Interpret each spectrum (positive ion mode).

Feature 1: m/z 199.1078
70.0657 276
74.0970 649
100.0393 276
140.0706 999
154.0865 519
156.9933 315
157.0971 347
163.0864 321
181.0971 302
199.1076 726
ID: The ion is C9H15N2O3+. tR 194 s.
Peaks: m/z 199.1076 precursor; m/z 181.0971 C9H13N2O2+ loss of H2O; m/z 163.0864 C9H11N2O+ loss of 2 H2O; m/z 157.0971 C7H13N2O2+ loss of C2H2O; m/z 154.0865 C8H12NO2+ loss of CH3NO; m/z 140.0706 C7H10NO2+ loss of C2H5NO; m/z 100.0393 C4H6NO2+ loss of C5H9NO; m/z 74.0970 C4H12N+; m/z 70.0657 C4H8N+

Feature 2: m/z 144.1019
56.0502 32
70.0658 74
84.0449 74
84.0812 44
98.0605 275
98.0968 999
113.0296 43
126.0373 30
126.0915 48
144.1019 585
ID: The ion is C7H14NO2+. tR 195 s.
Peaks: m/z 144.1019 precursor; m/z 126.0915 C7H12NO+ loss of H2O; m/z 98.0968 C6H12N+ loss of CH2O2; m/z 98.0605 C5H8NO+ loss of C2H6O; m/z 84.0812 C5H10N+ loss of C2H4O2; m/z 84.0449 C4H6NO+ loss of C3H8O; m/z 70.0658 C4H8N+ loss of C3H6O2

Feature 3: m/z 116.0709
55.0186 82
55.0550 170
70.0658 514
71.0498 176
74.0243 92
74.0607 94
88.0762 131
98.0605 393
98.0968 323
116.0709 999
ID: The ion is C5H10NO2+. tR 196 s.
Peaks: m/z 116.0709 precursor; m/z 98.0605 C5H8NO+ loss of H2O; m/z 88.0762 C4H10NO+ loss of CO; m/z 74.0607 C3H8NO+ loss of C2H2O; m/z 74.0243 C2H4NO2+ loss of C3H6; m/z 71.0498 C4H7O+ loss of CH3NO; m/z 70.0658 C4H8N+ loss of CH2O2; m/z 55.0550 C4H7+ loss of CH3NO2; m/z 55.0186 C3H3O+ loss of C2H7NO

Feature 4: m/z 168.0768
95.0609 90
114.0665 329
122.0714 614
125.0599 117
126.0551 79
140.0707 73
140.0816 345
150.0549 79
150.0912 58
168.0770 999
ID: The ion is C7H10N3O2+. tR 196 s.
Peaks: m/z 168.0770 precursor; m/z 140.0816 C6H10N3O+ loss of CO; m/z 126.0551 C6H8NO2+ loss of CH2N2; m/z 122.0714 C6H8N3+ loss of CH2O2; m/z 114.0665 C4H8N3O+ loss of C3H2O; m/z 95.0609 C5H7N2+ loss of C2H3NO2

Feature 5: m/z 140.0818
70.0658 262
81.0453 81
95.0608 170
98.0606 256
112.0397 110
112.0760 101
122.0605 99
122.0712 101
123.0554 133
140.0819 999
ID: The ion is C6H10N3O+. May be an in-source fragment of scan 4. tR 196 s.
Peaks: m/z 140.0819 precursor; m/z 123.0554 C6H7N2O+ loss of NH3; m/z 122.0712 C6H8N3+ loss of H2O; m/z 98.0606 C5H8NO+ loss of CH2N2; m/z 95.0608 C5H7N2+ loss of CH3NO; m/z 81.0453 C4H5N2+ loss of C2H5NO; m/z 70.0658 C4H8N+ loss of C2H2N2O

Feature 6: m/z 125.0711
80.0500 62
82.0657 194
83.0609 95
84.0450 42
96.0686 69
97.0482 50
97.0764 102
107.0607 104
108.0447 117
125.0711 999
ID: The ion is C6H9N2O+. tR 197 s.
Peaks: m/z 125.0711 precursor; m/z 108.0447 C6H6NO+ loss of NH3; m/z 107.0607 C6H7N2+ loss of H2O; m/z 97.0764 C5H9N2+ loss of CO; m/z 84.0450 C4H6NO+ loss of C2H3N; m/z 83.0609 C4H7N2+ loss of C2H2O; m/z 82.0657 C5H8N+ loss of HNCO; m/z 80.0500 C5H6N+ loss of CH3NO

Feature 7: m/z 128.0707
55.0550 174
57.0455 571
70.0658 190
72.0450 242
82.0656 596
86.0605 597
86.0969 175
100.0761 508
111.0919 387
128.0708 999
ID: The ion is C6H10NO2+. tR 197 s.
Peaks: m/z 128.0708 precursor; m/z 100.0761 C5H10NO+ loss of CO; m/z 86.0605 C4H8NO+ loss of C2H2O; m/z 82.0656 C5H8N+ loss of CH2O2; m/z 72.0450 C3H6NO+ loss of C3H4O; m/z 70.0658 C4H8N+ loss of C2H2O2; m/z 55.0550 C4H7+ loss of C2H3NO2

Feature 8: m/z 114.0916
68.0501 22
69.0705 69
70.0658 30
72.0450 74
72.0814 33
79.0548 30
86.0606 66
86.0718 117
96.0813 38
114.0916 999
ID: The ion is C6H12NO+. tR 198 s.
Candidates for C6H11NO [M+H]+, with the chance of each: 2,3,4,5-tetrahydro-1H-azepin-7-ol, OC1=CCCCCN1 5%; 2-iminohexanal, CCCCC(=N)C=O 5%; none of these 90%
Peaks: m/z 114.0916 precursor; m/z 96.0813 C6H10N+ loss of H2O; m/z 86.0606 C4H8NO+ loss of C2H4; m/z 79.0548 C6H7+ loss of H2O + NH3; m/z 72.0814 C4H10N+ loss of C2H2O; m/z 72.0450 C3H6NO+ loss of C3H6; m/z 70.0658 C4H8N+ loss of C2H4O; m/z 69.0705 C5H9+ loss of CH3NO; m/z 68.0501 C4H6N+ loss of C2H6O

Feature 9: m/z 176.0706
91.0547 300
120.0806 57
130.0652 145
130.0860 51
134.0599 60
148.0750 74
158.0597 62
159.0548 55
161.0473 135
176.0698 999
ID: The ion is C10H10NO2+. tR 198 s.
Peaks: m/z 176.0698 precursor; m/z 161.0473 C9H7NO2+•; m/z 158.0597 C10H8NO+ loss of H2O; m/z 148.0750 C9H10NO+ loss of CO; m/z 134.0599 C8H8NO+ loss of C2H2O; m/z 130.0652 C9H8N+ loss of CH2O2; m/z 120.0806 C8H10N+ loss of C2O2; m/z 91.0547 C7H7+ loss of C3H3NO2

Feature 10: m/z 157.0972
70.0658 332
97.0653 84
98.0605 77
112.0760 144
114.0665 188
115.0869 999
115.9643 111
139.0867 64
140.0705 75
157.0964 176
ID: Ion C7H13N2O2+, likely [M+H]+ of C7H12N2O2; structure open. tR 199 s.
Peaks: m/z 157.0964 precursor; m/z 140.0705 C7H10NO2+ loss of NH3; m/z 139.0867 C7H11N2O+ loss of H2O; m/z 115.0869 C5H11N2O+ loss of C2H2O; m/z 112.0760 C6H10NO+ loss of CH3NO; m/z 98.0605 C5H8NO+ loss of C2H5NO; m/z 97.0653 C6H9O+ loss of CH4N2O; m/z 70.0658 C4H8N+ loss of C3H5NO2

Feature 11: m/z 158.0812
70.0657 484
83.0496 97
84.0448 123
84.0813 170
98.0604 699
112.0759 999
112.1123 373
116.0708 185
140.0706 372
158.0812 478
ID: The ion is C7H12NO3+. tR 200 s.
Peaks: m/z 158.0812 precursor; m/z 140.0706 C7H10NO2+ loss of H2O; m/z 116.0708 C5H10NO2+ loss of C2H2O; m/z 112.0759 C6H10NO+ loss of CH2O2; m/z 98.0604 C5H8NO+ loss of C2H4O2; m/z 84.0813 C5H10N+ loss of C2H2O3; m/z 84.0448 C4H6NO+ loss of C3H6O2; m/z 83.0496 C5H7O+ loss of C2H5NO2; m/z 70.0657 C4H8N+ loss of C3H4O3

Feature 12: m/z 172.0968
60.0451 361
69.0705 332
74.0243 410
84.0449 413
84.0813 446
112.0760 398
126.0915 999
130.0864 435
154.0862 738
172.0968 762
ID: Ion C8H14NO3+, likely [M+H]+ of C8H13NO3; structure open. tR 202 s.
Peaks: m/z 172.0968 precursor; m/z 154.0862 C8H12NO2+ loss of H2O; m/z 130.0864 C6H12NO2+ loss of C2H2O; m/z 126.0915 C7H12NO+ loss of CH2O2; m/z 112.0760 C6H10NO+ loss of C2H4O2; m/z 84.0813 C5H10N+ loss of C3H4O3; m/z 84.0449 C4H6NO+ loss of C4H8O2; m/z 74.0243 C2H4NO2+ loss of C6H10O; m/z 69.0705 C5H9+; m/z 60.0451 C2H6NO+

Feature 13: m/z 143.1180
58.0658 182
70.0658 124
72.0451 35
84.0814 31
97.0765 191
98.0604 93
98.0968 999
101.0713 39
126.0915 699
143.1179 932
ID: Ion C7H15N2O+, likely [M+H]+ of C7H14N2O; structure open. tR 202 s.
Peaks: m/z 143.1179 precursor; m/z 126.0915 C7H12NO+ loss of NH3; m/z 98.0968 C6H12N+ loss of CH3NO; m/z 98.0604 C5H8NO+ loss of C2H7N; m/z 97.0765 C5H9N2+ loss of C2H6O; m/z 70.0658 C4H8N+ loss of C3H7NO; m/z 58.0658 C3H8N+ loss of C4H7NO

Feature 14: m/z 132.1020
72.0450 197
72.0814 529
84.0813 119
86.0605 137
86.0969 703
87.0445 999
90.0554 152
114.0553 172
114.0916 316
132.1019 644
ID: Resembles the [M+H]+ spectrum of N-butyrylglycine (CCCC(=O)NCC(=O)O, m/z 146.0812); the precursor differs by +H2 -O. So [M+H]+ of C6H13NO2. The formula is firmer than the structure. tR 203 s.
Peaks: m/z 132.1019 precursor; m/z 114.0916 C6H12NO+ loss of H2O; m/z 90.0554 C3H8NO2+ loss of C3H6; m/z 87.0445 C4H7O2+ loss of C2H7N; m/z 86.0969 C5H12N+ loss of CH2O2; m/z 86.0605 C4H8NO+ loss of C2H6O; m/z 84.0813 C5H10N+ loss of CH4O2; m/z 72.0814 C4H10N+ loss of C2H4O2

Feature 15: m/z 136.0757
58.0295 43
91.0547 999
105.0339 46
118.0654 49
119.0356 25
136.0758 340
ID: The ion is C8H10NO+. Class: Benzene and substituted derivatives. tR 203 s.
Peaks: m/z 136.0758 precursor; m/z 118.0654 C8H8N+ loss of H2O; m/z 105.0339 C7H5O+ loss of CH5N; m/z 91.0547 C7H7+ loss of CH3NO; m/z 58.0295 C2H4NO+ loss of C6H6

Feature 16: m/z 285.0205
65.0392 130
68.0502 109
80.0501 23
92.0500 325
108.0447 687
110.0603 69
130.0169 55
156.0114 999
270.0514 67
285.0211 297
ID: Sulfachloropyridazine, C10H9ClN4O2S, [M+H]+, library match (level 2). SMILES Nc1ccc(S(=O)(=O)Nc2ccc(Cl)nn2)cc1. tR 204 s.
Peaks: m/z 285.0211 precursor; m/z 156.0114 C6H6NO2S+; m/z 130.0169 C4H5ClN3+; m/z 110.0603 C6H8NO+; m/z 108.0447 C6H6NO+; m/z 92.0500 C6H6N+; m/z 80.0501 C5H6N+; m/z 68.0502 C4H6N+; m/z 65.0392 C5H5+

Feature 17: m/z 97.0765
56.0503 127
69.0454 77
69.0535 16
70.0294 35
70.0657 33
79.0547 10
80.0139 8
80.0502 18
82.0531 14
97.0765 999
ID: The ion is C5H9N2+. tR 206 s.
Peaks: m/z 97.0765 precursor; m/z 80.0502 C5H6N+ loss of NH3; m/z 70.0657 C4H8N+ loss of HCN; m/z 69.0454 C3H5N2+ loss of C2H4; m/z 56.0503 C3H6N+ loss of C2H3N

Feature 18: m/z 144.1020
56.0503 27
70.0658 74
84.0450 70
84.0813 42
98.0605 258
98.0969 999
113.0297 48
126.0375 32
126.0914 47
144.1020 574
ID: The ion is C7H14NO2+. tR 206 s.
Peaks: m/z 144.1020 precursor; m/z 126.0914 C7H12NO+ loss of H2O; m/z 98.0969 C6H12N+ loss of CH2O2; m/z 98.0605 C5H8NO+ loss of C2H6O; m/z 84.0813 C5H10N+ loss of C2H4O2; m/z 84.0450 C4H6NO+ loss of C3H8O; m/z 70.0658 C4H8N+ loss of C3H6O2

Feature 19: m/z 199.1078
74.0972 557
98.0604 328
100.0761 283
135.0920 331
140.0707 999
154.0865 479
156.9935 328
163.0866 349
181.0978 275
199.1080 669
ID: The ion is C9H15N2O3+. tR 207 s.
Peaks: m/z 199.1080 precursor; m/z 181.0978 C9H13N2O2+ loss of H2O; m/z 163.0866 C9H11N2O+ loss of 2 H2O; m/z 154.0865 C8H12NO2+ loss of CH3NO; m/z 140.0707 C7H10NO2+ loss of C2H5NO; m/z 135.0920 C8H11N2+ loss of CH2O2 + H2O; m/z 100.0761 C5H10NO+ loss of C4H5NO2; m/z 98.0604 C5H8NO+; m/z 74.0972 C4H12N+

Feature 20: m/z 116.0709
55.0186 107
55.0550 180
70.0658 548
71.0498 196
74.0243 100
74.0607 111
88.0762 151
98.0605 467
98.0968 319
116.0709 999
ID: The ion is C5H10NO2+. tR 207 s.
Peaks: m/z 116.0709 precursor; m/z 98.0605 C5H8NO+ loss of H2O; m/z 88.0762 C4H10NO+ loss of CO; m/z 74.0607 C3H8NO+ loss of C2H2O; m/z 74.0243 C2H4NO2+ loss of C3H6; m/z 71.0498 C4H7O+ loss of CH3NO; m/z 70.0658 C4H8N+ loss of CH2O2; m/z 55.0550 C4H7+ loss of CH3NO2; m/z 55.0186 C3H3O+ loss of C2H7NO

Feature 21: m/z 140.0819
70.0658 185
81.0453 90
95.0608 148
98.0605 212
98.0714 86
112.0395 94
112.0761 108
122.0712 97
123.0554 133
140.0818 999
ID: The ion is C6H10N3O+. tR 207 s.
Peaks: m/z 140.0818 precursor; m/z 123.0554 C6H7N2O+ loss of NH3; m/z 122.0712 C6H8N3+ loss of H2O; m/z 98.0714 C4H8N3+ loss of C2H2O; m/z 98.0605 C5H8NO+ loss of CH2N2; m/z 95.0608 C5H7N2+ loss of CH3NO; m/z 81.0453 C4H5N2+ loss of C2H5NO; m/z 70.0658 C4H8N+ loss of C2H2N2O

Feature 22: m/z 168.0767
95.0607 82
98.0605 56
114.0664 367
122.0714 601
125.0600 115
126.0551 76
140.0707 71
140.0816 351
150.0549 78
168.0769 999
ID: The ion is C7H10N3O2+. tR 208 s.
Peaks: m/z 168.0769 precursor; m/z 140.0816 C6H10N3O+ loss of CO; m/z 126.0551 C6H8NO2+ loss of CH2N2; m/z 122.0714 C6H8N3+ loss of CH2O2; m/z 114.0664 C4H8N3O+ loss of C3H2O; m/z 98.0605 C5H8NO+ loss of C2H2N2O; m/z 95.0607 C5H7N2+ loss of C2H3NO2

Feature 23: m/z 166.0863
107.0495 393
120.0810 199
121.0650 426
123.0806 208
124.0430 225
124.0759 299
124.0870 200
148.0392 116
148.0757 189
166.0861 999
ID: The ion is C9H12NO2+. tR 208 s.
Peaks: m/z 166.0861 precursor; m/z 148.0757 C9H10NO+ loss of H2O; m/z 124.0759 C7H10NO+ loss of C2H2O; m/z 123.0806 C8H11O+ loss of HNCO; m/z 121.0650 C8H9O+ loss of CH3NO; m/z 120.0810 C8H10N+ loss of CH2O2; m/z 107.0495 C7H7O+ loss of C2H5NO

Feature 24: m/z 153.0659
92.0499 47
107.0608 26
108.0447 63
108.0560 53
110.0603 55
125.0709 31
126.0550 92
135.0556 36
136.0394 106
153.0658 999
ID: Ion C7H9N2O2+, likely [M+H]+ of C7H8N2O2; structure open. tR 210 s.
Peaks: m/z 153.0658 precursor; m/z 136.0394 C7H6NO2+ loss of NH3; m/z 135.0556 C7H7N2O+ loss of H2O; m/z 126.0550 C6H8NO2+ loss of HCN; m/z 125.0709 C6H9N2O+ loss of CO; m/z 110.0603 C6H8NO+ loss of HNCO; m/z 108.0447 C6H6NO+ loss of CH3NO; m/z 107.0608 C6H7N2+ loss of CH2O2; m/z 92.0499 C6H6N+ loss of CH3NO2

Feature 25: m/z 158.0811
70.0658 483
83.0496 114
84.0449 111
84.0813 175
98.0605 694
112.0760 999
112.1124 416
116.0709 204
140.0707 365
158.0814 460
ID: The ion is C7H12NO3+. tR 211 s.
Peaks: m/z 158.0814 precursor; m/z 140.0707 C7H10NO2+ loss of H2O; m/z 116.0709 C5H10NO2+ loss of C2H2O; m/z 112.0760 C6H10NO+ loss of CH2O2; m/z 98.0605 C5H8NO+ loss of C2H4O2; m/z 84.0813 C5H10N+ loss of C2H2O3; m/z 84.0449 C4H6NO+ loss of C3H6O2; m/z 83.0496 C5H7O+ loss of C2H5NO2; m/z 70.0658 C4H8N+ loss of C3H4O3

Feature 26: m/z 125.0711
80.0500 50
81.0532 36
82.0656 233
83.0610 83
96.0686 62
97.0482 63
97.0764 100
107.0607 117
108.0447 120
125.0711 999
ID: The ion is C6H9N2O+. tR 211 s.
Peaks: m/z 125.0711 precursor; m/z 108.0447 C6H6NO+ loss of NH3; m/z 107.0607 C6H7N2+ loss of H2O; m/z 97.0764 C5H9N2+ loss of CO; m/z 83.0610 C4H7N2+ loss of C2H2O; m/z 82.0656 C5H8N+ loss of HNCO; m/z 80.0500 C5H6N+ loss of CH3NO

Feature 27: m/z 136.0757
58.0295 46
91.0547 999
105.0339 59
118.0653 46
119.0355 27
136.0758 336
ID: The ion is C8H10NO+. tR 214 s.
Peaks: m/z 136.0758 precursor; m/z 118.0653 C8H8N+ loss of H2O; m/z 105.0339 C7H5O+ loss of CH5N; m/z 91.0547 C7H7+ loss of CH3NO; m/z 58.0295 C2H4NO+ loss of C6H6

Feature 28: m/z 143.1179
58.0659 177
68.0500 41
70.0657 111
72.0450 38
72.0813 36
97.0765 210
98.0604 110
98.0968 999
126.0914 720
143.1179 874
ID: The ion is C7H15N2O+. tR 214 s.
Peaks: m/z 143.1179 precursor; m/z 126.0914 C7H12NO+ loss of NH3; m/z 98.0968 C6H12N+ loss of CH3NO; m/z 98.0604 C5H8NO+ loss of C2H7N; m/z 97.0765 C5H9N2+ loss of C2H6O; m/z 70.0657 C4H8N+ loss of C3H7NO; m/z 68.0500 C4H6N+ loss of C3H9NO; m/z 58.0659 C3H8N+ loss of C4H7NO

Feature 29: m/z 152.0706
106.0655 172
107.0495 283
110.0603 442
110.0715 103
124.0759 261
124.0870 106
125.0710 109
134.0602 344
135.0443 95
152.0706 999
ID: The ion is C8H10NO2+. tR 215 s.
Peaks: m/z 152.0706 precursor; m/z 135.0443 C8H7O2+ loss of NH3; m/z 134.0602 C8H8NO+ loss of H2O; m/z 124.0759 C7H10NO+ loss of CO; m/z 110.0603 C6H8NO+ loss of C2H2O; m/z 107.0495 C7H7O+ loss of CH3NO; m/z 106.0655 C7H8N+ loss of CH2O2

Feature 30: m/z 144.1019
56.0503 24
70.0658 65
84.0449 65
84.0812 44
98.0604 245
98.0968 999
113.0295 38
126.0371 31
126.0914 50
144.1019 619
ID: The ion is C7H14NO2+. tR 217 s.
Peaks: m/z 144.1019 precursor; m/z 126.0914 C7H12NO+ loss of H2O; m/z 98.0968 C6H12N+ loss of CH2O2; m/z 98.0604 C5H8NO+ loss of C2H6O; m/z 84.0812 C5H10N+ loss of C2H4O2; m/z 84.0449 C4H6NO+ loss of C3H8O; m/z 70.0658 C4H8N+ loss of C3H6O2

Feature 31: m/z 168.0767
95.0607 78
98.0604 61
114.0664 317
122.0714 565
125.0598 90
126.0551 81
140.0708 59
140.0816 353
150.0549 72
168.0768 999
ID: The ion is C7H10N3O2+. tR 219 s.
Peaks: m/z 168.0768 precursor; m/z 140.0816 C6H10N3O+ loss of CO; m/z 126.0551 C6H8NO2+ loss of CH2N2; m/z 122.0714 C6H8N3+ loss of CH2O2; m/z 114.0664 C4H8N3O+ loss of C3H2O; m/z 98.0604 C5H8NO+ loss of C2H2N2O; m/z 95.0607 C5H7N2+ loss of C2H3NO2

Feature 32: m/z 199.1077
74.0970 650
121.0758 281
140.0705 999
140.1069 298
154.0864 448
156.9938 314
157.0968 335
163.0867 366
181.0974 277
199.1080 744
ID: The ion is C9H15N2O3+. tR 220 s.
Peaks: m/z 199.1080 precursor; m/z 181.0974 C9H13N2O2+ loss of H2O; m/z 163.0867 C9H11N2O+ loss of 2 H2O; m/z 157.0968 C7H13N2O2+ loss of C2H2O; m/z 154.0864 C8H12NO2+ loss of CH3NO; m/z 140.1069 C8H14NO+ loss of CHNO2; m/z 140.0705 C7H10NO2+ loss of C2H5NO; m/z 121.0758 C7H9N2+ loss of C2H6O3; m/z 74.0970 C4H12N+

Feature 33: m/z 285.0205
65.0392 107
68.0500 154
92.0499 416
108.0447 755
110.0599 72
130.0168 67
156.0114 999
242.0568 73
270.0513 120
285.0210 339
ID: C10H9ClN4O2S, seen as [M+H]+. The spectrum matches Sulfachloropyridazine, c1cc(NS(=O)(=O)c2ccc(N)cc2)nnc1Cl (MSI level 2). tR 220 s.
Peaks: m/z 285.0210 precursor; m/z 156.0114 C6H6NO2S+; m/z 130.0168 C4H5ClN3+; m/z 110.0599 C6H8NO+; m/z 108.0447 C6H6NO+; m/z 92.0499 C6H6N+; m/z 68.0500 C4H6N+; m/z 65.0392 C5H5+

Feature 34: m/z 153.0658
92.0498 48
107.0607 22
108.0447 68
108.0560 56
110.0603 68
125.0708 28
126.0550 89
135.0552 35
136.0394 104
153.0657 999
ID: Ion C7H9N2O2+, likely [M+H]+ of C7H8N2O2; structure open. tR 220 s.
Peaks: m/z 153.0657 precursor; m/z 136.0394 C7H6NO2+ loss of NH3; m/z 135.0552 C7H7N2O+ loss of H2O; m/z 126.0550 C6H8NO2+ loss of HCN; m/z 125.0708 C6H9N2O+ loss of CO; m/z 110.0603 C6H8NO+ loss of HNCO; m/z 108.0447 C6H6NO+ loss of CH3NO; m/z 107.0607 C6H7N2+ loss of CH2O2; m/z 92.0498 C6H6N+ loss of CH3NO2

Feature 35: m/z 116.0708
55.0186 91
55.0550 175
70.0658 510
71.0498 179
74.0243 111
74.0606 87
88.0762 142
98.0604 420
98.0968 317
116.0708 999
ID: The ion is C5H10NO2+. tR 221 s.
Peaks: m/z 116.0708 precursor; m/z 98.0604 C5H8NO+ loss of H2O; m/z 88.0762 C4H10NO+ loss of CO; m/z 74.0606 C3H8NO+ loss of C2H2O; m/z 74.0243 C2H4NO2+ loss of C3H6; m/z 71.0498 C4H7O+ loss of CH3NO; m/z 70.0658 C4H8N+ loss of CH2O2; m/z 55.0550 C4H7+ loss of CH3NO2; m/z 55.0186 C3H3O+ loss of C2H7NO

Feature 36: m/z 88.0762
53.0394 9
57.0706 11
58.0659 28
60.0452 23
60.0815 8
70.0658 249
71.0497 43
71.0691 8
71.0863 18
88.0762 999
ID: The ion is C4H10NO+. tR 222 s.
Peaks: m/z 88.0762 precursor; m/z 71.0497 C4H7O+ loss of NH3; m/z 70.0658 C4H8N+ loss of H2O; m/z 60.0452 C2H6NO+ loss of C2H4; m/z 58.0659 C3H8N+ loss of CH2O

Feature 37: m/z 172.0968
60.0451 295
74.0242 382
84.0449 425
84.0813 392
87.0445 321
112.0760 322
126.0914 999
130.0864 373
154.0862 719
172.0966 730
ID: Ion C8H14NO3+, likely [M+H]+ of C8H13NO3; structure open. tR 222 s.
Peaks: m/z 172.0966 precursor; m/z 154.0862 C8H12NO2+ loss of H2O; m/z 130.0864 C6H12NO2+ loss of C2H2O; m/z 126.0914 C7H12NO+ loss of CH2O2; m/z 112.0760 C6H10NO+ loss of C2H4O2; m/z 87.0445 C4H7O2+ loss of C4H7NO; m/z 84.0813 C5H10N+ loss of C3H4O3; m/z 84.0449 C4H6NO+ loss of C4H8O2; m/z 74.0242 C2H4NO2+ loss of C6H10O; m/z 60.0451 C2H6NO+

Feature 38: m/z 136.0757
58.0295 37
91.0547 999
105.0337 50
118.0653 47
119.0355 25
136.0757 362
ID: The ion is C8H10NO+. tR 224 s.
Peaks: m/z 136.0757 precursor; m/z 118.0653 C8H8N+ loss of H2O; m/z 105.0337 C7H5O+ loss of CH5N; m/z 91.0547 C7H7+ loss of CH3NO

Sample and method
Instrument: Q Exactive Plus
Preparation in this study: Compound spotted (50 uL, 10 uM), swabbed, extracted immediately in 50% ethanol; LC-MS on Q Exactive Plus, positive mode.
Run details: material: carnitine standard; run type: standard; method: positive mode, Q Exactive Plus
Dataset: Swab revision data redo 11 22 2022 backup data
Tags: mass spectrometry, Carnitine, Cyclobenzaprine, Hydroxybupropion, Phenylacetyl L-glutamine
Accession: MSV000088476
